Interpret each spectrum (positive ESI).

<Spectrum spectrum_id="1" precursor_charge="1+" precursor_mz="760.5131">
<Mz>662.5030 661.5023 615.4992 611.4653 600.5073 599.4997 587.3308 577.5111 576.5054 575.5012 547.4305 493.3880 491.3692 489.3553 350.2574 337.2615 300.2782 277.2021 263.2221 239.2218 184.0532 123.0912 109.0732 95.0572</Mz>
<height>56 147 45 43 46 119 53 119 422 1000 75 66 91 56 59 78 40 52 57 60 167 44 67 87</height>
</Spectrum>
phosphatidylserine; PS 34:2; C40H74NO10P; [M+H]+. RT 6.6 min.
Peak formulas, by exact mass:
- 661.5023: C40H69O7+ (loss of H6NO3P)
- 615.4992: C39H67O5+ (loss of CH8NO5P)
- 575.5012: C37H67O4+ (loss of C3H8NO6P)
- 493.3880: C30H53O5+
- 489.3553: C30H49O5+
- 277.2021: C14H29O5+
- 263.2221: C14H31O4+

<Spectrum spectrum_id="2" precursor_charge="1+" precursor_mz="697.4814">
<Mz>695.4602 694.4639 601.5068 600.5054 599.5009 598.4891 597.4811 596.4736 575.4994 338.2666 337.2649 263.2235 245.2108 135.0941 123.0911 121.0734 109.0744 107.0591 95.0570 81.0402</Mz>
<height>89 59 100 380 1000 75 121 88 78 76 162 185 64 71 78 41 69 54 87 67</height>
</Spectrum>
C39H70O8P+; most likely C39H69O8P as [M+H]+. No structure assigned. RT 6.6 min.
Peak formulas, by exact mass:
- 599.5009: C39H67O4+ (loss of H3PO4)
- 245.2108: C14H29O3+

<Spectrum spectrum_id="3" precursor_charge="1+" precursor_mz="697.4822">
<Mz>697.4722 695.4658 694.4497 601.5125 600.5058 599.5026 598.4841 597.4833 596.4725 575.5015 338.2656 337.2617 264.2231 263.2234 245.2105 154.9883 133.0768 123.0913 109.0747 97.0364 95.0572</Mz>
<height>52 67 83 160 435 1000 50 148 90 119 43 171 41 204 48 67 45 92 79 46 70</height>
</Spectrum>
C39H70O8P+; most likely C39H69O8P as [M+H]+. No structure assigned. RT 6.6 min.
Peak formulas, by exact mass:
- 599.5026: C39H67O4+ (loss of H3PO4)
- 575.5015: C37H67O4+ (loss of C2H3O4P)
- 245.2105: C14H29O3+
- 154.9883: C6H4O3P+

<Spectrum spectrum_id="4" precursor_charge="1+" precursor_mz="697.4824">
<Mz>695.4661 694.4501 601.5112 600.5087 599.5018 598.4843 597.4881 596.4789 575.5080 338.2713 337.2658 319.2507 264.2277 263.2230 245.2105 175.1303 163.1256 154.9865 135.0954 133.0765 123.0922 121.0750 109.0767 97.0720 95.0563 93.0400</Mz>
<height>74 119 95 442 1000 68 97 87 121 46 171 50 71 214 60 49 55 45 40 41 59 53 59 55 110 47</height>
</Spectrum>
C39H70O8P+; most likely C39H69O8P as [M+H]+. No structure assigned. RT 6.6 min.
Peak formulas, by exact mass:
- 600.5087: C39H68O4+•
- 599.5018: C39H67O4+ (loss of H3PO4)
- 597.4881: C39H65O4+ (loss of H5O4P)
- 263.2230: C14H31O4+
- 245.2105: C14H29O3+

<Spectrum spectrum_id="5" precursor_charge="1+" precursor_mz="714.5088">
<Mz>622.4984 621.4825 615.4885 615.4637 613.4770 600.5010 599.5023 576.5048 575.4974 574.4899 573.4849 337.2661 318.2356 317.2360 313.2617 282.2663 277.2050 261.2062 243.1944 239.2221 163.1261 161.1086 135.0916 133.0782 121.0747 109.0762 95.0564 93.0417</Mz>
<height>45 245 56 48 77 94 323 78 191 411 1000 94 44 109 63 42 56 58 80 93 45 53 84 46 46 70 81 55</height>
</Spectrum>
Fragments are those of a phosphatidylethanolamine. Mass fits PE 34:3, C39H72NO8P, as [M+H]+. RT 6.6 min.
Peak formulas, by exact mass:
- 622.4984: C37H69NO4P+ (loss of C2H4O4)
- 621.4825: C34H70O7P+ (loss of C5H3NO)
- 600.5010: C38H66NO4+ (loss of CH7O4P)
- 573.4849: C37H65O4+ (loss of C2H8NO4P)
- 317.2360: C20H31NO2+•
- 261.2062: C14H29O4+
- 243.1944: C14H27O3+

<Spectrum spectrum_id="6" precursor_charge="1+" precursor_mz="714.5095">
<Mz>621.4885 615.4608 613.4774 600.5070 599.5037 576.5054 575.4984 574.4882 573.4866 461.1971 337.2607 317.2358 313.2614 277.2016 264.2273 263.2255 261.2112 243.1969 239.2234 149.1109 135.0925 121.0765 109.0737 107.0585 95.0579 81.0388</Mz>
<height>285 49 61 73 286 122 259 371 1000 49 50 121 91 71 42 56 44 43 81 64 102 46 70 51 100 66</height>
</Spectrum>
phosphatidylethanolamine; PE 34:3; C39H72NO8P; [M+H]+. RT 6.7 min.
Peak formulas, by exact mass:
- 573.4866: C37H65O4+ (loss of C2H8NO4P)
- 317.2358: C20H31NO2+•
- 277.2016: C14H29O5+

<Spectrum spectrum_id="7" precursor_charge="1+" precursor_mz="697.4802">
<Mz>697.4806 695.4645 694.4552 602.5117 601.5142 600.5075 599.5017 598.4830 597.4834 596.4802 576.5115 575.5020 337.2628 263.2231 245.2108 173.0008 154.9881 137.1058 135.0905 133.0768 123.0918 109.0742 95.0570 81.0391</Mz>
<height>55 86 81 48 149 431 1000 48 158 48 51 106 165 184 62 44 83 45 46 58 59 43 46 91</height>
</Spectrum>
C39H70O8P+; most likely C39H69O8P as [M+H]+. No structure assigned. RT 6.7 min.
Peak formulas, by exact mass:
- 697.4806: C39H70O8P+ (precursor)
- 599.5017: C39H67O4+ (loss of H3PO4)
- 575.5020: C37H67O4+ (loss of C2H3O4P)
- 263.2231: C14H31O4+
- 245.2108: C14H29O3+
- 173.0008: C6H6O4P+

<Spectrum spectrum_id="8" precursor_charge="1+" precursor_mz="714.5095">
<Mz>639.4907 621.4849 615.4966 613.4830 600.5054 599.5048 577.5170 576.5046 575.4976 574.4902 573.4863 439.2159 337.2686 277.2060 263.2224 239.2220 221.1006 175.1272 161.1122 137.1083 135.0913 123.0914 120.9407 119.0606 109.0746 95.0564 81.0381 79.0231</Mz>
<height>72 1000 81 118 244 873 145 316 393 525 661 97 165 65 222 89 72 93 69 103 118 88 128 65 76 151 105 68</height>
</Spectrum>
Lipid: PE 34:3 (C39H72NO8P, [M+H]+). RT 6.7 min.
Peak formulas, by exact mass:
- 621.4849: C34H70O7P+ (loss of C5H3NO)
- 615.4966: C39H67O5+ (loss of H6NO3P)
- 577.5170: C37H69O4+ (loss of C2H4NO4P)
- 573.4863: C37H65O4+ (loss of C2H8NO4P)
- 263.2224: C14H31O4+

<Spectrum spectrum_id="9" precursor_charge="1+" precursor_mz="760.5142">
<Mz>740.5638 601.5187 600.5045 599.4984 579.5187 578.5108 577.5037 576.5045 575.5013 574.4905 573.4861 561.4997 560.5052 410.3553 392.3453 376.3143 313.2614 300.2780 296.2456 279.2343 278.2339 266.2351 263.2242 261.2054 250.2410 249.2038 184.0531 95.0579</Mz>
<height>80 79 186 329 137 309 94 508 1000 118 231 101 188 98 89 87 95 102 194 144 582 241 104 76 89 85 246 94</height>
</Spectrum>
Level 3: PS 34:2 | C40H74NO10P | [M+H]+. RT 6.8 min.
Peak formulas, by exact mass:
- 601.5187: C39H69O4+ (loss of CH6NO6P)
- 575.5013: C37H67O4+ (loss of C3H8NO6P)
- 573.4861: C37H65O4+ (loss of C3H10NO6P)
- 561.4997: C33H70O4P+ (loss of C7H5NO6)
- 560.5052: C36H66NO3+
- 278.2339: C14H32NO4+
- 263.2242: C17H29NO+•
- 261.2054: C14H29O4+

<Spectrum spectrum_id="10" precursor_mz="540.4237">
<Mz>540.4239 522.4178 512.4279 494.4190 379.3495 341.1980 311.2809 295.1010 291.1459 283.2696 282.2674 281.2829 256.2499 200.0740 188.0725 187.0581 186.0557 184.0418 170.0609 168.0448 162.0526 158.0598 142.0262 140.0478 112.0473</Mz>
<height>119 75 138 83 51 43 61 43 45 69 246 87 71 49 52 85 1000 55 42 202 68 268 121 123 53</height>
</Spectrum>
No confident match or formula. RT 6.8 min.

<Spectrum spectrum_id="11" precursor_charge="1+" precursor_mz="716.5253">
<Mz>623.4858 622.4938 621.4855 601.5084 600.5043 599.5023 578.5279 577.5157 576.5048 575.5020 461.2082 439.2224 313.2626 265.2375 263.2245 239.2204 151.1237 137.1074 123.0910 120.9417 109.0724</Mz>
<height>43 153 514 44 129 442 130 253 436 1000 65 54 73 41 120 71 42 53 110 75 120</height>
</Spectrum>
PE 34:2, C39H74NO8P, [M+H]+; phosphatidylethanolamine by its class-specific fragments. Only the total of carbons and double bonds is known. RT 7.0 min.
Peak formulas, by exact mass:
- 622.4938: C37H69NO4P+ (loss of C2H6O4)
- 621.4855: C34H70O7P+ (loss of C5H5NO)
- 575.5020: C37H67O4+ (loss of C2H8NO4P)
- 263.2245: C17H29NO+•

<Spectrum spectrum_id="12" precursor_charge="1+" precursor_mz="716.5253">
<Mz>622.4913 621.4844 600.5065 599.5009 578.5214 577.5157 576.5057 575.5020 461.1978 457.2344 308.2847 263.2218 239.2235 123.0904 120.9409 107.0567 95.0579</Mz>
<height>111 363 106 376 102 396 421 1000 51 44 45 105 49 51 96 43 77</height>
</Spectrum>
PE 34:2, C39H74NO8P, [M+H]+; phosphatidylethanolamine by its class-specific fragments. RT 7.1 min.
Peak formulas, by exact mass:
- 621.4844: C34H70O7P+ (loss of C5H5NO)
- 575.5020: C37H67O4+ (loss of C2H8NO4P)
- 263.2218: C14H31O4+

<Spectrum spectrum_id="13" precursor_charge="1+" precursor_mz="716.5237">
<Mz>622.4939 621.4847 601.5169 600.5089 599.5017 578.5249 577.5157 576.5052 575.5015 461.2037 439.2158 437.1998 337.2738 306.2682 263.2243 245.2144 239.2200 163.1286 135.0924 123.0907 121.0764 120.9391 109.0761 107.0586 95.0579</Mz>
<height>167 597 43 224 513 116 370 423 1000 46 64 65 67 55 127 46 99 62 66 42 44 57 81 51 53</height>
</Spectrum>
[M+H]+ of PE 34:2, C39H74NO8P (rule-based lipid annotation). RT 7.1 min.
Peak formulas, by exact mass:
- 622.4939: C37H69NO4P+ (loss of C2H6O4)
- 621.4847: C34H70O7P+ (loss of C5H5NO)
- 600.5089: C35H71NO4P+ (loss of C4H4O4)
- 575.5015: C37H67O4+ (loss of C2H8NO4P)
- 337.2738: C21H37O3+
- 263.2243: C17H29NO+•

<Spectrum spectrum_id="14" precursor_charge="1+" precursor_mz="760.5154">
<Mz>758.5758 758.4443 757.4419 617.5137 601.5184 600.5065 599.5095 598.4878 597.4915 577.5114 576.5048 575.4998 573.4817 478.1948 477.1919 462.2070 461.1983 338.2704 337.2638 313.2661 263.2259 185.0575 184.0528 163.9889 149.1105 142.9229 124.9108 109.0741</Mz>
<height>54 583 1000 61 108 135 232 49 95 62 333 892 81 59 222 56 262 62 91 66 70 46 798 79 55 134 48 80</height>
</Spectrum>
phosphatidylserine; PS 34:2; C40H74NO10P; [M+H]+. RT 7.1 min.
Peak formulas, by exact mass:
- 617.5137: C39H69O5+ (loss of CH6NO5P)
- 601.5184: C39H69O4+ (loss of CH6NO6P)
- 338.2704: C20H36NO3+

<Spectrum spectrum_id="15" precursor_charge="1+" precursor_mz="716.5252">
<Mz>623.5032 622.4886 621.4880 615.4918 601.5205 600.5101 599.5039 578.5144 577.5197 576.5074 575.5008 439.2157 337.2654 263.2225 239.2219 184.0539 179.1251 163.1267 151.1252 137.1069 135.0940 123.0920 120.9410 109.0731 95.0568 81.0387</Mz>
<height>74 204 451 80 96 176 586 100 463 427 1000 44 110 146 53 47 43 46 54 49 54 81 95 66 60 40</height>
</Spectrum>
Lipid: PE 34:2 (C39H74NO8P, [M+H]+). RT 7.1 min.
Peak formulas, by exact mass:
- 577.5197: C37H69O4+ (loss of C2H6NO4P)
- 575.5008: C37H67O4+ (loss of C2H8NO4P)
- 263.2225: C14H31O4+

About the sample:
Sample origin: Ramaria leptoformosa
MS platform: impact HD
Run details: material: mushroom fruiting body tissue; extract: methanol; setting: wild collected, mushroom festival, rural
Dataset: Mount Pisgah Mushrooms 2019 Samples
Keywords: Mushrooms, Mount Pisgah
Accession: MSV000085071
